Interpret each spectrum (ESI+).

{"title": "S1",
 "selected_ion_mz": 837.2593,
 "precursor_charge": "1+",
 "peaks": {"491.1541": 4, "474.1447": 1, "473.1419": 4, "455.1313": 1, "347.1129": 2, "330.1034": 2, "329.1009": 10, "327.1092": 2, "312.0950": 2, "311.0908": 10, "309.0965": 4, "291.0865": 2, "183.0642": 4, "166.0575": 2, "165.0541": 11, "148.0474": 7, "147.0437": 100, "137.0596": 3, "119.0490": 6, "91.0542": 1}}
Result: Formula only (level 4): C42H44O18, [M+H]+. Eluted at 747 s.
Assigned peaks: 491.1541: C24H27O11+; 329.1009: C18H17O6+; 311.0908: C18H15O5+; 309.0965: C15H17O7+; 165.0541: C9H9O3+; 147.0437: C9H7O2+; 119.0490: C8H7O+

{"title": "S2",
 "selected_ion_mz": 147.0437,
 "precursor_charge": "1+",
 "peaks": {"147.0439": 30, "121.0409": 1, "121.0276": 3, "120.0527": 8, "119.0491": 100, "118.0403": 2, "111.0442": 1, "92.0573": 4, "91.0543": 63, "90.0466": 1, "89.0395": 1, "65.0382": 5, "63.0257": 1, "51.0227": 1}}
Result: Composition C9H7O2+; not identified further. Estimated probability 1.00. Co-elutes with S1, which gives this ion as a fragment: possibly formed in the source. Eluted at 744 s.
Assigned peaks: 147.0439: C9H7O2+ precursor; 119.0491: C8H7O+ loss of CO; 91.0543: C7H7+ loss of C2O2; 65.0382: C5H5+ loss of C4H2O2

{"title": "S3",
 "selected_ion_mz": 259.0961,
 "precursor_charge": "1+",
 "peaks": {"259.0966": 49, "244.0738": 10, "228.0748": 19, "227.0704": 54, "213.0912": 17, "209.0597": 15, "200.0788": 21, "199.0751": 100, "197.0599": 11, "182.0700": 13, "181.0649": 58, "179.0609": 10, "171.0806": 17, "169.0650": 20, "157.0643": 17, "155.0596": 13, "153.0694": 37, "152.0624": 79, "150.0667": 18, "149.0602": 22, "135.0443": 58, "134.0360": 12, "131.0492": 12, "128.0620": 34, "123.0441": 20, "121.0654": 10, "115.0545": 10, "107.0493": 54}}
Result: [M+H]+ of Isorhapontigenin (C15H14O4); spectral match. COc1cc(C=Cc2cc(O)cc(O)c2)ccc1O. Eluted at 768 s.
Assigned peaks: 259.0966: C15H15O4+ precursor; 227.0704: C14H11O3+ loss of CH4O; 213.0912: C14H13O2+ loss of CH2O2; 209.0597: C14H9O2+ loss of CH6O2; 199.0751: C13H11O2+ loss of C2H4O2; 197.0599: C13H9O2+ loss of C2H6O2; 181.0649: C13H9O+ loss of C2H6O3; 171.0806: C12H11O+ loss of C3H4O3; 169.0650: C12H9O+ loss of C3H6O3; 157.0643: C11H9O+; 153.0694: C12H9+; 152.0624: C12H8+•; 150.0667: C9H10O2+•; 149.0602: C9H9O2+ from *C=Cc1ccc(O)c(OC)c1; 135.0443: C8H7O2+ from *C=Cc1cc(O)cc(O)c1; 134.0360: C8H6O2+•; 128.0620: C10H8+•; 123.0441: C7H7O2+ from *c1ccc(O)c(OC)c1; 121.0654: C8H9O+; 107.0493: C7H7O+

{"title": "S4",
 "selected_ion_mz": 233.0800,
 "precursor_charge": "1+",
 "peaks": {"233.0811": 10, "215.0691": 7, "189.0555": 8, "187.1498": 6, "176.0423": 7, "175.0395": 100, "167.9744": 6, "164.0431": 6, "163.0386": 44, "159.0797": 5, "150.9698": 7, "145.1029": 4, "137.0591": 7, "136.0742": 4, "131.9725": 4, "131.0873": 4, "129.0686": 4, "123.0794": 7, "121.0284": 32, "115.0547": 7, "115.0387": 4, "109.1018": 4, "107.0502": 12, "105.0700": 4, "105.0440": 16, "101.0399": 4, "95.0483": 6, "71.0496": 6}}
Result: Ion C13H13O4+, likely [M+H]+ of C13H12O4; structure open. Estimated probability 0.94. Eluted at 806 s.
Assigned peaks: 233.0811: C13H13O4+ precursor; 189.0555: C11H9O3+ loss of C2H4O; 175.0395: C10H7O3+ loss of C3H6O; 163.0386: C9H7O3+ loss of C4H6O; 159.0797: C11H11O+ loss of C2H2O3; 137.0591: C8H9O2+ loss of C5H4O2; 121.0284: C7H5O2+; 115.0547: C9H7+; 105.0700: C8H9+; 95.0483: C6H7O+; 71.0496: C4H7O+

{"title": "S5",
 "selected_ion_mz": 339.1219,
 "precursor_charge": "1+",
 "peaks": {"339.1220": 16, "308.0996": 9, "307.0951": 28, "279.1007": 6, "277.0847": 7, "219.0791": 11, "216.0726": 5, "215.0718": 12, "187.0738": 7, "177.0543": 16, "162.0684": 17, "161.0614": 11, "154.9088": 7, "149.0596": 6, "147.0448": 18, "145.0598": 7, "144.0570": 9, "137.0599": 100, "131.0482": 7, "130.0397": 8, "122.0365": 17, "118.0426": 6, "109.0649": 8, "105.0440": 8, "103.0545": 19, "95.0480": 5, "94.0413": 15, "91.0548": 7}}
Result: Composition C20H19O5+; not identified further. Estimated probability 0.97. Eluted at 783 s.
Assigned peaks: 339.1220: C20H19O5+ precursor; 279.1007: C18H15O3+ loss of C2H4O2; 177.0543: C10H9O3+; 162.0684: C10H10O2+•; 149.0596: C9H9O2+; 147.0448: C9H7O2+; 137.0599: C8H9O2+; 131.0482: C9H7O+; 122.0365: C7H6O2+•; 109.0649: C7H9O+; 103.0545: C8H7+; 94.0413: C6H6O+•; 91.0548: C7H7+

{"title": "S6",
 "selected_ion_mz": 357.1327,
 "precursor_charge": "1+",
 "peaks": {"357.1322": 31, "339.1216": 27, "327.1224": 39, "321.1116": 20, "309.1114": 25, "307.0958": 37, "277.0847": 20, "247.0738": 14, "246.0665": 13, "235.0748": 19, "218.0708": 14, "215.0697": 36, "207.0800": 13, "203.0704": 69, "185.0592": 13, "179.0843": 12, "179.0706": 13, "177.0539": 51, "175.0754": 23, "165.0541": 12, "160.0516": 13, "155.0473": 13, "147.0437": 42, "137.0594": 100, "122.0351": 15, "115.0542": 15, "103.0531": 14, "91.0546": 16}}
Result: Composition C20H21O6+; not identified further. Estimated probability 1.00. Eluted at 775 s.
Assigned peaks: 357.1322: C20H21O6+ precursor; 339.1216: C20H19O5+ loss of H2O; 327.1224: C19H19O5+ loss of CH2O; 321.1116: C20H17O4+ loss of 2 H2O; 309.1114: C19H17O4+ loss of CH4O2; 307.0958: C19H15O4+ loss of CH6O2; 235.0748: C16H11O2+; 215.0697: C13H11O3+; 207.0800: C15H11O+; 203.0704: C12H11O3+; 185.0592: C12H9O2+; 179.0706: C10H11O3+; 177.0539: C10H9O3+; 175.0754: C11H11O2+; 165.0541: C9H9O3+; 160.0516: C10H8O2+•; 147.0437: C9H7O2+; 137.0594: C8H9O2+; 115.0542: C9H7+; 91.0546: C7H7+

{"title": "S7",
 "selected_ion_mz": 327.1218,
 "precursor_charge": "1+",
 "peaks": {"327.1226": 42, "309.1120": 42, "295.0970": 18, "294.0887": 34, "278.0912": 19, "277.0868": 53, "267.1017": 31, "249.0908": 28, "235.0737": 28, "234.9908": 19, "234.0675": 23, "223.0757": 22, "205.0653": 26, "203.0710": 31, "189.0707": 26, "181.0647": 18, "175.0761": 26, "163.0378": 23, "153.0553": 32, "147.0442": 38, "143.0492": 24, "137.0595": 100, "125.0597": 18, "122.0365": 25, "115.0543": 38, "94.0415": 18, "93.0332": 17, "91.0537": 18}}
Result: Composition C19H19O5+; not identified further. May be an in-source fragment. Estimated probability 1.00. Eluted at 734 s.
Assigned peaks: 327.1226: C19H19O5+ precursor; 309.1120: C19H17O4+ loss of H2O; 295.0970: C18H15O4+ loss of CH4O; 294.0887: C18H14O4+•; 277.0868: C18H13O3+ loss of CH6O2; 267.1017: C17H15O3+ loss of C2H4O2; 249.0908: C17H13O2+ loss of C2H6O3; 234.0675: C16H10O2+•; 223.0757: C15H11O2+; 205.0653: C15H9O+; 203.0710: C12H11O3+; 189.0707: C15H9+; 181.0647: C13H9O+; 175.0761: C11H11O2+; 153.0553: C8H9O3+; 147.0442: C9H7O2+; 143.0492: C10H7O+; 137.0595: C8H9O2+; 125.0597: C7H9O2+; 122.0365: C7H6O2+•; 115.0543: C9H7+; 94.0415: C6H6O+•; 93.0332: C6H5O+; 91.0537: C7H7+

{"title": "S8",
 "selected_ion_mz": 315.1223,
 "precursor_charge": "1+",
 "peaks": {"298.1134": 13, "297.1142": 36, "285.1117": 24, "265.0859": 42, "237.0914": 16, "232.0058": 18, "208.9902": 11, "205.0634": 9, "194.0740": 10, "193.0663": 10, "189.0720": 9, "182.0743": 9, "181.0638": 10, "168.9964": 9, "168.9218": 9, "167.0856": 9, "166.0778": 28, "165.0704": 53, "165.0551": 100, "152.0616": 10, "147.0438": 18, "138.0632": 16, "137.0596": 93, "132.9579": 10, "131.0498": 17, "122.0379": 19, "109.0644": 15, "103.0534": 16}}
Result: Ion formula probably C18H19O5+. Estimated probability 0.79. Eluted at 739 s.
Assigned peaks: 285.1117: C17H17O4+ loss of CH2O; 265.0859: C17H13O3+ loss of CH6O2; 237.0914: C16H13O2+ loss of C2H6O3; 167.0856: C13H11+; 166.0778: C13H10+•; 165.0704: C13H9+; 165.0551: C9H9O3+; 152.0616: C12H8+•; 147.0438: C9H7O2+; 137.0596: C8H9O2+; 131.0498: C9H7O+; 109.0644: C7H9O+; 103.0534: C8H7+

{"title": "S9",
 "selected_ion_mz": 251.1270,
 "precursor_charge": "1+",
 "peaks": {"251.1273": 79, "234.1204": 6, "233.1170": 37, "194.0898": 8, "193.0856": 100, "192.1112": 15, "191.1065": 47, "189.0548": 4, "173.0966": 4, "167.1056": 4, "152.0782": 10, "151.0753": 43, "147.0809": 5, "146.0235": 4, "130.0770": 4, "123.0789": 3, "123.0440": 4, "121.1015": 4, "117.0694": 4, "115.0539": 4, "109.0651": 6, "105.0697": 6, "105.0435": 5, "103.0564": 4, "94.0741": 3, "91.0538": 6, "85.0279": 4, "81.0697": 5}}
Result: Ion C14H19O4+, likely [M+H]+ of C14H18O4; structure open. Estimated probability 0.91. Eluted at 741 s.
Assigned peaks: 251.1273: C14H19O4+ precursor; 233.1170: C14H17O3+ loss of H2O; 193.0856: C11H13O3+ loss of C3H6O; 191.1065: C12H15O2+ loss of C2H4O2; 151.0753: C9H11O2+; 147.0809: C10H11O+; 109.0651: C7H9O+; 105.0697: C8H9+; 91.0538: C7H7+; 85.0279: C4H5O2+; 81.0697: C6H9+

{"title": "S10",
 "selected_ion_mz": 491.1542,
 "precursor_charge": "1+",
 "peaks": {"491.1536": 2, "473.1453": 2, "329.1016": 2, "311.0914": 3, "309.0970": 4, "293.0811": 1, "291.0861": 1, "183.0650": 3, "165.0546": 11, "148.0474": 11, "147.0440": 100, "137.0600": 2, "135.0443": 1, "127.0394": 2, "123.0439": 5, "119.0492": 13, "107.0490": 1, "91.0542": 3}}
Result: Composition C24H27O11+; not identified further. Estimated probability 0.96. Eluted at 789 s.
Assigned peaks: 491.1536: C24H27O11+ precursor; 165.0546: C9H9O3+; 147.0440: C9H7O2+; 123.0439: C7H7O2+; 119.0492: C8H7O+

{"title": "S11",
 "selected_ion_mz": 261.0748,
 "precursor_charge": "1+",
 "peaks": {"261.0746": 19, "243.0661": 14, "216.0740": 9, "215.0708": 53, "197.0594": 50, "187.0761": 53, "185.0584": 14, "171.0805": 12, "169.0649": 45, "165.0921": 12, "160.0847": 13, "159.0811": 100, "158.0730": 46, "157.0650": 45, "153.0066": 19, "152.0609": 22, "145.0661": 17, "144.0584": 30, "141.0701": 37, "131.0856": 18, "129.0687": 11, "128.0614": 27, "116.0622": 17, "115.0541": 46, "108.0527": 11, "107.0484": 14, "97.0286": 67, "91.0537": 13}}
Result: Composition C14H13O5+; not identified further. Estimated probability 0.99. Eluted at 756 s.
Assigned peaks: 261.0746: C14H13O5+ precursor; 243.0661: C14H11O4+ loss of H2O; 215.0708: C13H11O3+ loss of CH2O2; 197.0594: C13H9O2+ loss of CH2O2 + H2O; 187.0761: C12H11O2+ loss of C2H2O3; 171.0805: C12H11O+ loss of C2H2O4; 169.0649: C12H9O+ loss of C2H4O4; 159.0811: C11H11O+; 158.0730: C11H10O+•; 157.0650: C11H9O+; 141.0701: C11H9+; 131.0856: C10H11+; 128.0614: C10H8+•; 116.0622: C9H8+•; 115.0541: C9H7+; 107.0484: C7H7O+; 97.0286: C5H5O2+; 91.0537: C7H7+

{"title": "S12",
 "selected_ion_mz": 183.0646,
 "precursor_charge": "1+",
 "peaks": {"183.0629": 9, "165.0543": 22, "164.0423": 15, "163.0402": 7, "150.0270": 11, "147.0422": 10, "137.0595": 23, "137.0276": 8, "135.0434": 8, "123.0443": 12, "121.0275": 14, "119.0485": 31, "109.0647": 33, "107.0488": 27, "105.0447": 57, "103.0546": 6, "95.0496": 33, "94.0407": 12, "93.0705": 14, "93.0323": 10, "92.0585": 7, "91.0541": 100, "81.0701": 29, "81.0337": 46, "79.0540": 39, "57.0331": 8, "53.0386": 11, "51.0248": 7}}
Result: Composition C9H11O4+; not identified further. Estimated probability 1.00. Eluted at 745 s.
Assigned peaks: 165.0543: C9H9O3+ loss of H2O; 137.0595: C8H9O2+ loss of CH2O2; 135.0434: C8H7O2+ loss of CH4O2; 123.0443: C7H7O2+ loss of C2H4O2; 121.0275: C7H5O2+ loss of C2H6O2; 119.0485: C8H7O+ loss of CH2O2 + H2O; 109.0647: C7H9O+ loss of C2H2O3; 107.0488: C7H7O+ loss of C2H4O3; 103.0546: C8H7+ loss of CH4O4; 95.0496: C6H7O+ loss of C3H4O3; 94.0407: C6H6O+•; 93.0705: C7H9+ loss of C2H2O4; 91.0541: C7H7+ loss of C2H4O4; 81.0701: C6H9+; 81.0337: C5H5O+; 79.0540: C6H7+; 57.0331: C3H5O+; 53.0386: C4H5+

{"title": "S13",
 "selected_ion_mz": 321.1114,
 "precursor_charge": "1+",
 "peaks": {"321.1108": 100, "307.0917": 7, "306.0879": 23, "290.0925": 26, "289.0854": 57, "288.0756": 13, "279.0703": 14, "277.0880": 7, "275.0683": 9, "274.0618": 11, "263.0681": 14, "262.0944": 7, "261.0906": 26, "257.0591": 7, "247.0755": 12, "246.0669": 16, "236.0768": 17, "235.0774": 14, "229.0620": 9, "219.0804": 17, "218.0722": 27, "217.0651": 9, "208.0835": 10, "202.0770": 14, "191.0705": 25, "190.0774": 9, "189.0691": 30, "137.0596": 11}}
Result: Composition C20H17O4+; not identified further. Estimated probability 1.00. Eluted at 736 s.
Assigned peaks: 321.1108: C20H17O4+ precursor; 306.0879: C19H14O4+•; 289.0854: C19H13O3+ loss of CH4O; 274.0618: C18H10O3+•; 261.0906: C18H13O2+ loss of C2H4O2; 247.0755: C17H11O2+ loss of C3H6O2; 246.0669: C17H10O2+•; 219.0804: C16H11O+; 218.0722: C16H10O+•; 217.0651: C16H9O+; 202.0770: C16H10+•; 191.0705: C11H11O3+; 190.0774: C15H10+•; 189.0691: C15H9+; 137.0596: C8H9O2+

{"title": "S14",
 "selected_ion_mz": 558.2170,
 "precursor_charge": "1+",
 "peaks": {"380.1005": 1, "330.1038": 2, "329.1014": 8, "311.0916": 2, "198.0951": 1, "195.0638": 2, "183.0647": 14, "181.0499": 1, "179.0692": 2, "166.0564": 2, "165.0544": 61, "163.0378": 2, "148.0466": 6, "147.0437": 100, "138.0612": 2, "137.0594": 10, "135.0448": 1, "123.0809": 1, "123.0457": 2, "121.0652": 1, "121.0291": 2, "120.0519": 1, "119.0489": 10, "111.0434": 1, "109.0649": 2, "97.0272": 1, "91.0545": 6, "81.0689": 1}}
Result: Ion C25H36NO13+, likely [M+NH4]+ of C25H32O13; structure open. Estimated probability 0.99. Eluted at 761 s.
Assigned peaks: 183.0647: C9H11O4+; 165.0544: C9H9O3+; 147.0437: C9H7O2+; 137.0594: C8H9O2+; 119.0489: C8H7O+; 91.0545: C7H7+

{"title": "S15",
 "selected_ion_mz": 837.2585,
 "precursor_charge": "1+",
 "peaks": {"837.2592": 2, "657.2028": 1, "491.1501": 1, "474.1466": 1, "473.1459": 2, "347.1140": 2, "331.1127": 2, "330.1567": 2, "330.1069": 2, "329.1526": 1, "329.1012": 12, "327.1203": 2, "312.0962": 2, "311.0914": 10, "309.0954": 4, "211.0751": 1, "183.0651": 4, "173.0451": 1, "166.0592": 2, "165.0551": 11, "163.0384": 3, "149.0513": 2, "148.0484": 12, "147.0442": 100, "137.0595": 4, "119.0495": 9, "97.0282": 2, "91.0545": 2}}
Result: Level 4: C42H44O18 | [M+H]+. Eluted at 791 s.
Assigned peaks: 837.2592: C42H45O18+ precursor; 329.1012: C18H17O6+; 311.0914: C18H15O5+; 165.0551: C9H9O3+; 147.0442: C9H7O2+; 119.0495: C8H7O+

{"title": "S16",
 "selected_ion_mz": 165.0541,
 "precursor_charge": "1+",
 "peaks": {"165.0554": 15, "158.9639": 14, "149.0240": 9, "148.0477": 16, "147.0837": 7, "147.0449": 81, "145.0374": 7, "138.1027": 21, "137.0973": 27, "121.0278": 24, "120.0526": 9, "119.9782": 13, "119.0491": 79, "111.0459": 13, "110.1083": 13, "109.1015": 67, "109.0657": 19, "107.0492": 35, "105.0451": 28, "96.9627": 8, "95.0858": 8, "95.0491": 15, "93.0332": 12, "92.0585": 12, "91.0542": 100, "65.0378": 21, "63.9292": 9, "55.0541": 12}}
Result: Composition C9H9O3+; not identified further. Estimated probability 1.00. Eluted at 755 s.
Assigned peaks: 165.0554: C9H9O3+ precursor; 149.0240: C8H5O3+ loss of CH4; 147.0449: C9H7O2+ loss of H2O; 121.0278: C7H5O2+ loss of C2H4O; 119.0491: C8H7O+ loss of CH2O2; 109.0657: C7H9O+ loss of C2O2; 107.0492: C7H7O+ loss of C2H2O2; 95.0491: C6H7O+ loss of C3H2O2; 93.0332: C6H5O+ loss of C3H4O2; 91.0542: C7H7+ loss of C2H2O3; 65.0378: C5H5+

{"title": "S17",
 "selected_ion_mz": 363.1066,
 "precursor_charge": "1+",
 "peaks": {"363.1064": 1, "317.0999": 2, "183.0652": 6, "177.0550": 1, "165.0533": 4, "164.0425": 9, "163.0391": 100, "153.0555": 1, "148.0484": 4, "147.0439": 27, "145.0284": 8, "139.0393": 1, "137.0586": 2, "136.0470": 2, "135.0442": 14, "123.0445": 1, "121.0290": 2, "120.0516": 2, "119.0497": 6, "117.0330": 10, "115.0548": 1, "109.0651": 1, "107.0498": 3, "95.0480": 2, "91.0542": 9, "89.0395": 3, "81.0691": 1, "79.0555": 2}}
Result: Level 3: related to the [M+H-H2O]+ ion of Chlorogenic Acid, O=C(C=Cc1ccc(O)c(O)c1)OC1CC(O)(C(=O)O)CC(O)C1O, with +C2H2 (+26.0157 Da). 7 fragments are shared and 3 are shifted. Ion formula C18H19O8+. The link is tentative. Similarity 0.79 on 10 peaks. Eluted at 768 s.
Assigned peaks: 363.1064: C18H19O8+ precursor; 163.0391: C9H7O3+; 147.0439: C9H7O2+; 145.0284: C9H5O2+; 135.0442: C8H7O2+; 121.0290: C7H5O2+; 117.0330: C8H5O+; 115.0548: C9H7+; 109.0651: C7H9O+; 107.0498: C7H7O+; 89.0395: C7H5+

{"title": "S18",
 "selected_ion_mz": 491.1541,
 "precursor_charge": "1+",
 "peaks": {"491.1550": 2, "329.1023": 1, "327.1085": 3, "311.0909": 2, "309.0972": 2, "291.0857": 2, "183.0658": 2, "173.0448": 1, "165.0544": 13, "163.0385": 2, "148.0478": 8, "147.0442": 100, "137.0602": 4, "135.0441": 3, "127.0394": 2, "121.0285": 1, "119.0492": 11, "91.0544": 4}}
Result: Composition C24H27O11+; not identified further. Estimated probability 0.96. Eluted at 743 s.
Assigned peaks: 491.1550: C24H27O11+ precursor; 165.0544: C9H9O3+; 147.0442: C9H7O2+; 119.0492: C8H7O+

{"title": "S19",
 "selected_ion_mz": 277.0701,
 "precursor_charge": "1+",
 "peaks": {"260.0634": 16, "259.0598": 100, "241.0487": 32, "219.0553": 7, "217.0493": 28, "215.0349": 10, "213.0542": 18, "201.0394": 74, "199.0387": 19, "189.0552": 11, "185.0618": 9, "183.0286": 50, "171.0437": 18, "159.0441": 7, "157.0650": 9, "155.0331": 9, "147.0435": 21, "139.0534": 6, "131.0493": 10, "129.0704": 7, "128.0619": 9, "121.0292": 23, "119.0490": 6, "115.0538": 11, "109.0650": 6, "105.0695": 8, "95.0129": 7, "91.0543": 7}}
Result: Ion C14H13O6+, likely [M+H]+ of C14H12O6; structure open. Estimated probability 0.94. Eluted at 810 s.
Assigned peaks: 259.0598: C14H11O5+ loss of H2O; 241.0487: C14H9O4+ loss of 2 H2O; 217.0493: C12H9O4+ loss of C2H4O2; 215.0349: C12H7O4+ loss of C2H6O2; 213.0542: C13H9O3+ loss of CH2O2 + H2O; 201.0394: C8H9O6+ loss of C6H4; 199.0387: C12H7O3+ loss of C2H6O3; 189.0552: C11H9O3+ loss of C3H4O3; 183.0286: C8H7O5+ loss of C6H6O; 171.0437: C11H7O2+; 159.0441: C10H7O2+; 157.0650: C11H9O+; 155.0331: C7H7O4+; 147.0435: C9H7O2+; 139.0534: C11H7+; 131.0493: C9H7O+; 129.0704: C10H9+; 121.0292: C7H5O2+; 119.0490: C8H7O+; 115.0538: C9H7+; 109.0650: C7H9O+; 105.0695: C8H9+; 95.0129: C5H3O2+; 91.0543: C7H7+

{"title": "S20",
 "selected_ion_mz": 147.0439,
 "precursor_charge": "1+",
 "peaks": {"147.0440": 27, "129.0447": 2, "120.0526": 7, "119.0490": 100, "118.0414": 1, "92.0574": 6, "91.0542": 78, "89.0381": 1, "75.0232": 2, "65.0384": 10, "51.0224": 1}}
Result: Composition C9H7O2+; not identified further. Estimated probability 1.00. May be an in-source fragment of S15. Eluted at 790 s.
Assigned peaks: 147.0440: C9H7O2+ precursor; 119.0490: C8H7O+ loss of CO; 91.0542: C7H7+ loss of C2O2; 65.0384: C5H5+ loss of C4H2O2

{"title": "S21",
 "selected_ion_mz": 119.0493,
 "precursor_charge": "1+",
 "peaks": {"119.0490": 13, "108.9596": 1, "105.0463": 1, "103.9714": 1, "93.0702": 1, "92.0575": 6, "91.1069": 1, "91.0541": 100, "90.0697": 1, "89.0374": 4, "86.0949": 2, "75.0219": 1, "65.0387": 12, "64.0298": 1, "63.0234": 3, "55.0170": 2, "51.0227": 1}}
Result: Composition C8H7O+; not identified further. Estimated probability 1.00. Eluted at 746 s.
Possible structures (probability): Phenylacetic acid, O=C(O)Cc1ccccc1 as [M+H-H2O]+ 0.30; Benzofuran, c1ccc2occc2c1 as [M+H]+ 0.09; other 0.61
Assigned peaks: 119.0490: C8H7O+ precursor; 91.0541: C7H7+ loss of CO; 65.0387: C5H5+ loss of C3H2O

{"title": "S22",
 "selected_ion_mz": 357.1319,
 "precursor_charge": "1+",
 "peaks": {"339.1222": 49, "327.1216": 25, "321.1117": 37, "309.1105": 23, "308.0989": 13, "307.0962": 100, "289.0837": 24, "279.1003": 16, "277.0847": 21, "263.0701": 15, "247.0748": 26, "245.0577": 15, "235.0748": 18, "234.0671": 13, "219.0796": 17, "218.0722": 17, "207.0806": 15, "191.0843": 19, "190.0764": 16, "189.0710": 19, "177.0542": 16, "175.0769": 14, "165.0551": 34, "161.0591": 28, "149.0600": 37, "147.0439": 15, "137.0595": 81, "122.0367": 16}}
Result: Composition C20H21O6+; not identified further. May be an in-source fragment. Estimated probability 1.00. Eluted at 730 s.
Assigned peaks: 339.1222: C20H19O5+ loss of H2O; 327.1216: C19H19O5+ loss of CH2O; 321.1117: C20H17O4+ loss of 2 H2O; 307.0962: C19H15O4+ loss of CH6O2; 263.0701: C17H11O3+ loss of C3H10O3; 247.0748: C17H11O2+; 235.0748: C16H11O2+; 234.0671: C16H10O2+•; 219.0796: C16H11O+; 218.0722: C16H10O+•; 207.0806: C15H11O+; 177.0542: C10H9O3+; 165.0551: C9H9O3+; 161.0591: C10H9O2+; 149.0600: C9H9O2+; 147.0439: C9H7O2+; 137.0595: C8H9O2+; 122.0367: C7H6O2+•

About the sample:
Organism or sample type: Stereospermum acuminatissimum
Study design: Dereplication of iridoid-type compounds in an extract of Stereospermum acuminatissimum using GNPS molecular networking.
Dataset: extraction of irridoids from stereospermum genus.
Keywords: iridoids
Accession: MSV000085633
